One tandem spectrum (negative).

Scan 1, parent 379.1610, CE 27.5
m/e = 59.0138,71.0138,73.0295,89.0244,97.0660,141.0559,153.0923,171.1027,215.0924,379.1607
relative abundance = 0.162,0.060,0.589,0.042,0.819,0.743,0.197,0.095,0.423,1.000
annotation = C2H3O2-,C3H3O2-,C3H5O2-,C3H5O3-,C6H9O-,C7H9O3-,C9H13O2-,C9H15O3-,C10H15O5-,C16H27O10- precursor
ID: The ion is C16H27O10-. Estimated probability 0.99.
